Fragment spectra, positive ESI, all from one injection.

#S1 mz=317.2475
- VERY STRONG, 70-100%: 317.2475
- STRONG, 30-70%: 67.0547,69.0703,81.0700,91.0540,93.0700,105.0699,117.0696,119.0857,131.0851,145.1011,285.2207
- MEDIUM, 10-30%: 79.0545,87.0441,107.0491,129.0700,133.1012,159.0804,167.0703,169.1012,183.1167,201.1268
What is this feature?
Ion formula C21H33O2+; adduct and structure open. Retention time: 7.4 min.
Fragment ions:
  67.0547: C5H7+
  69.0703: C5H9+
  79.0545: C6H7+
  81.0700: C6H9+
  87.0441: C4H7O2+
  91.0540: C7H7+
  93.0700: C7H9+
  105.0699: C8H9+
  107.0491: C7H7O+
  117.0696: C9H9+
  119.0857: C9H11+ loss of C12H22O2
  129.0700: C10H9+ loss of C11H24O2
  131.0851: C10H11+ loss of C11H22O2
  133.1012: C10H13+ loss of C11H20O2
  145.1011: C11H13+ loss of C10H20O2
  159.0804: C11H11O+ loss of C10H22O
  169.1012: C13H13+ loss of C8H20O2
  201.1268: C14H17O+ loss of C7H16O
  285.2207: C20H29O+ loss of CH4O
  317.2475: C21H33O2+ precursor

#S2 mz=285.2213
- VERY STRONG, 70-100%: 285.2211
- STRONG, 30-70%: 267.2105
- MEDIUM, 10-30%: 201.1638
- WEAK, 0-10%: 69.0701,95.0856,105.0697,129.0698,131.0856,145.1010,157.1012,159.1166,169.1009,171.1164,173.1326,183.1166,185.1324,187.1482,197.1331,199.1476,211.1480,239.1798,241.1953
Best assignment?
Ion formula C20H29O+; adduct and structure open. Likely class: Fatty Acyls. Retention time: 7.5 min.
Fragment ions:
  69.0701: C5H9+
  95.0856: C7H11+ loss of C13H18O
  105.0697: C8H9+ loss of C12H20O
  129.0698: C10H9+ loss of C10H20O
  131.0856: C10H11+ loss of C10H18O
  145.1010: C11H13+ loss of C9H16O
  157.1012: C12H13+ loss of C8H16O
  159.1166: C12H15+ loss of C8H14O
  169.1009: C13H13+ loss of C7H16O
  171.1164: C13H15+ loss of C7H14O
  173.1326: C13H17+ loss of C7H12O
  183.1166: C14H15+ loss of C6H14O
  185.1324: C14H17+ loss of C6H12O
  187.1482: C14H19+ loss of C6H10O
  197.1331: C15H17+ loss of C5H12O
  199.1476: C15H19+ loss of C5H10O
  201.1638: C15H21+ loss of C5H8O
  211.1480: C16H19+ loss of C4H10O
  239.1798: C18H23+ loss of C2H6O
  241.1953: C18H25+ loss of C2H4O
  267.2105: C20H27+ loss of H2O
  285.2211: C20H29O+ precursor

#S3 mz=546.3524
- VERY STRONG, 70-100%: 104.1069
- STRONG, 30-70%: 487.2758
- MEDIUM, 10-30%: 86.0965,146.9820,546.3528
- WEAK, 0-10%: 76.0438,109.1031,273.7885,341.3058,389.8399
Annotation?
C26H54NO7P, seen as [M+Na]+: LPC 18:0. Branching and the place of the chain on the backbone are not determined. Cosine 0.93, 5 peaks. Retention time: 7.5 min.
Fragment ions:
  86.0965: C5H12N+
  104.1069: C5H14NO+
  146.9820: C2H5NaO4P+
  341.3058: C21H41O3+
  546.3528: C26H54NNaO7P+ precursor

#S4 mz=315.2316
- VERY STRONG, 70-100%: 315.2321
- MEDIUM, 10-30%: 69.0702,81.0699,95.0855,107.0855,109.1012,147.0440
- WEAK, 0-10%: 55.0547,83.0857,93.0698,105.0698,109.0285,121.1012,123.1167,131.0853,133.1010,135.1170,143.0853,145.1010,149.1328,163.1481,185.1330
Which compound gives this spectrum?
Ion formula C21H31O2+; adduct and structure open. Retention time: 7.5 min.
Fragment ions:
  55.0547: C4H7+
  69.0702: C5H9+
  81.0699: C6H9+
  83.0857: C6H11+
  93.0698: C7H9+
  95.0855: C7H11+
  105.0698: C8H9+
  107.0855: C8H11+
  109.0285: C6H5O2+
  109.1012: C8H13+
  121.1012: C9H13+ loss of C12H18O2
  123.1167: C9H15+ loss of C12H16O2
  131.0853: C10H11+ loss of C11H20O2
  133.1010: C10H13+ loss of C11H18O2
  135.1170: C10H15+ loss of C11H16O2
  143.0853: C11H11+ loss of C10H20O2
  145.1010: C11H13+ loss of C10H18O2
  147.0440: C9H7O2+ loss of C12H24
  149.1328: C11H17+ loss of C10H14O2
  163.1481: C12H19+ loss of C9H12O2
  185.1330: C14H17+ loss of C7H14O2
  315.2321: C21H31O2+ precursor

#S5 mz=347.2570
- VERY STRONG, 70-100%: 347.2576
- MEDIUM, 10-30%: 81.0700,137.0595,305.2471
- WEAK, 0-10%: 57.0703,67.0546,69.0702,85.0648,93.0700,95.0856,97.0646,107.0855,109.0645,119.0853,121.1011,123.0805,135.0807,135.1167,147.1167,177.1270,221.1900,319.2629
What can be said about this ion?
Ion formula C22H35O3+; adduct and structure open. Retention time: 7.5 min.
Fragment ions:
  57.0703: C4H9+
  67.0546: C5H7+
  69.0702: C5H9+
  81.0700: C6H9+
  85.0648: C5H9O+
  93.0700: C7H9+
  95.0856: C7H11+
  97.0646: C6H9O+
  107.0855: C8H11+
  109.0645: C7H9O+
  119.0853: C9H11+
  121.1011: C9H13+
  123.0805: C8H11O+
  135.0807: C9H11O+
  135.1167: C10H15+
  137.0595: C8H9O2+
  147.1167: C11H15+
  177.1270: C12H17O+ loss of C10H18O2
  221.1900: C15H25O+ loss of C7H10O2
  305.2471: C20H33O2+ loss of C2H2O
  319.2629: C21H35O2+ loss of CO
  347.2576: C22H35O3+ precursor

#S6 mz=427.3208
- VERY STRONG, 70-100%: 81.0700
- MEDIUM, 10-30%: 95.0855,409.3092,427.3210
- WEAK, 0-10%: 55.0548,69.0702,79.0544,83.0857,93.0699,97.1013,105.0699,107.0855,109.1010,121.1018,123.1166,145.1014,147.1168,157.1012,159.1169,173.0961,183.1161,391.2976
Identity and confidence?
Ion formula C28H43O3+; adduct and structure open. Retention time: 7.6 min.
Fragment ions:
  55.0548: C4H7+
  69.0702: C5H9+
  79.0544: C6H7+
  81.0700: C6H9+
  83.0857: C6H11+
  93.0699: C7H9+
  95.0855: C7H11+
  97.1013: C7H13+
  107.0855: C8H11+
  109.1010: C8H13+
  121.1018: C9H13+
  123.1166: C9H15+
  157.1012: C12H13+
  173.0961: C12H13O+
  409.3092: C28H41O2+ loss of H2O
  427.3210: C28H43O3+ precursor

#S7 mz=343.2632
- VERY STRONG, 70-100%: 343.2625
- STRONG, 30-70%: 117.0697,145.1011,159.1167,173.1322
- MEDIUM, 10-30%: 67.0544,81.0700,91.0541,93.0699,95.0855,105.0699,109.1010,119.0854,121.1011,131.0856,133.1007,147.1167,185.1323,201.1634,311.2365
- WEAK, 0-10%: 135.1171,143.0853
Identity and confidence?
Ion formula C23H35O2+; adduct and structure open. Retention time: 7.6 min.
Fragment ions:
  67.0544: C5H7+
  81.0700: C6H9+
  91.0541: C7H7+
  93.0699: C7H9+
  95.0855: C7H11+
  105.0699: C8H9+
  109.1010: C8H13+
  117.0697: C9H9+
  119.0854: C9H11+
  121.1011: C9H13+
  131.0856: C10H11+
  133.1007: C10H13+
  135.1171: C10H15+
  143.0853: C11H11+
  145.1011: C11H13+ loss of C12H22O2
  147.1167: C11H15+ loss of C12H20O2
  159.1167: C12H15+ loss of C11H20O2
  173.1322: C13H17+ loss of C10H18O2
  185.1323: C14H17+ loss of C9H18O2
  201.1634: C15H21+ loss of C8H14O2
  311.2365: C22H31O+ loss of CH4O
  343.2625: C23H35O2+ precursor

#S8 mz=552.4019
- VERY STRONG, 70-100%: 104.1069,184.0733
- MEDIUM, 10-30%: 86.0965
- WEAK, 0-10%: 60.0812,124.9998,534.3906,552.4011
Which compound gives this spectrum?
Level 3: LPC 20:0 | C28H58NO7P | [M+H]+. The spectrum gives chain length, not branching or attachment site. Retention time: 7.7 min.
Fragment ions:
  60.0812: C3H10N+
  86.0965: C5H12N+
  104.1069: C5H14NO+
  124.9998: C2H6O4P+
  184.0733: C5H15NO4P+
  552.4011: C28H59NO7P+ precursor

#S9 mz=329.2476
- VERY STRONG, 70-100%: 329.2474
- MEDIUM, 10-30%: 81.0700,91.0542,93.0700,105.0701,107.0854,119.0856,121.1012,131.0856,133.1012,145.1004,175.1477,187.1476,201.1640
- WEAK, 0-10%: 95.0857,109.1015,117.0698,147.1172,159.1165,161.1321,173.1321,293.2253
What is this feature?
Ion formula C22H33O2+; adduct and structure open. Likely class: Fatty Acyls. Retention time: 7.8 min.
Fragment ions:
  81.0700: C6H9+
  91.0542: C7H7+
  93.0700: C7H9+
  95.0857: C7H11+
  105.0701: C8H9+
  107.0854: C8H11+
  109.1015: C8H13+
  117.0698: C9H9+
  119.0856: C9H11+
  121.1012: C9H13+
  131.0856: C10H11+ loss of C12H22O2
  133.1012: C10H13+ loss of C12H20O2
  145.1004: C11H13+ loss of C11H20O2
  147.1172: C11H15+ loss of C11H18O2
  159.1165: C12H15+ loss of C10H18O2
  161.1321: C12H17+ loss of C10H16O2
  173.1321: C13H17+ loss of C9H16O2
  175.1477: C13H19+ loss of C9H14O2
  187.1476: C14H19+ loss of C8H14O2
  201.1640: C15H21+ loss of C7H12O2
  293.2253: C22H29+ loss of 2 H2O
  329.2474: C22H33O2+ precursor

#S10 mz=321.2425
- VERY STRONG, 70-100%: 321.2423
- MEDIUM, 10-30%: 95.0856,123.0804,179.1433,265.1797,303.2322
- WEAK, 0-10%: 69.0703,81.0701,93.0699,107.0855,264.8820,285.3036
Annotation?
Ion formula C20H33O3+; adduct and structure open. Retention time: 7.8 min.
Fragment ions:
  69.0703: C5H9+
  81.0701: C6H9+
  93.0699: C7H9+
  95.0856: C7H11+
  107.0855: C8H11+
  123.0804: C8H11O+ loss of C12H22O2
  179.1433: C12H19O+ loss of C8H14O2
  265.1797: C16H25O3+ loss of C4H8
  303.2322: C20H31O2+ loss of H2O
  321.2423: C20H33O3+ precursor

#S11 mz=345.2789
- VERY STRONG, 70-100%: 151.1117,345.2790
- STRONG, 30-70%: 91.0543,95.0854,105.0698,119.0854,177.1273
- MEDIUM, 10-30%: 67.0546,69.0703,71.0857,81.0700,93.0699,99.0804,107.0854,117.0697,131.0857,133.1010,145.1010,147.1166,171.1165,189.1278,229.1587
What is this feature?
Ion formula C23H37O2+; adduct and structure open. Retention time: 7.8 min.
Fragment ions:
  67.0546: C5H7+
  69.0703: C5H9+
  71.0857: C5H11+
  81.0700: C6H9+
  91.0543: C7H7+
  93.0699: C7H9+
  95.0854: C7H11+
  99.0804: C6H11O+
  105.0698: C8H9+
  107.0854: C8H11+
  117.0697: C9H9+
  119.0854: C9H11+
  131.0857: C10H11+
  133.1010: C10H13+
  145.1010: C11H13+
  147.1166: C11H15+ loss of C12H22O2
  151.1117: C10H15O+ loss of C13H22O
  171.1165: C13H15+ loss of C10H22O2
  177.1273: C12H17O+ loss of C11H20O
  189.1278: C13H17O+ loss of C10H20O
  229.1587: C16H21O+ loss of C7H16O
  345.2790: C23H37O2+ precursor

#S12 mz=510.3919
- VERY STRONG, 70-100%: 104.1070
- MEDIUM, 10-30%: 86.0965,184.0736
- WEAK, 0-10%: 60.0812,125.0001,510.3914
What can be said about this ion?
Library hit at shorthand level: LPC O-18:0 | C26H56NO6P | [M+H]+. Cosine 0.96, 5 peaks. Retention time: 7.9 min.
Fragment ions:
  60.0812: C3H10N+
  86.0965: C5H12N+
  104.1070: C5H14NO+
  125.0001: C2H6O4P+
  184.0736: C5H15NO4P+
  510.3914: C26H57NO6P+ precursor

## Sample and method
Source given for the study: environmental samples
Acquired on: Q Exactive
Preparation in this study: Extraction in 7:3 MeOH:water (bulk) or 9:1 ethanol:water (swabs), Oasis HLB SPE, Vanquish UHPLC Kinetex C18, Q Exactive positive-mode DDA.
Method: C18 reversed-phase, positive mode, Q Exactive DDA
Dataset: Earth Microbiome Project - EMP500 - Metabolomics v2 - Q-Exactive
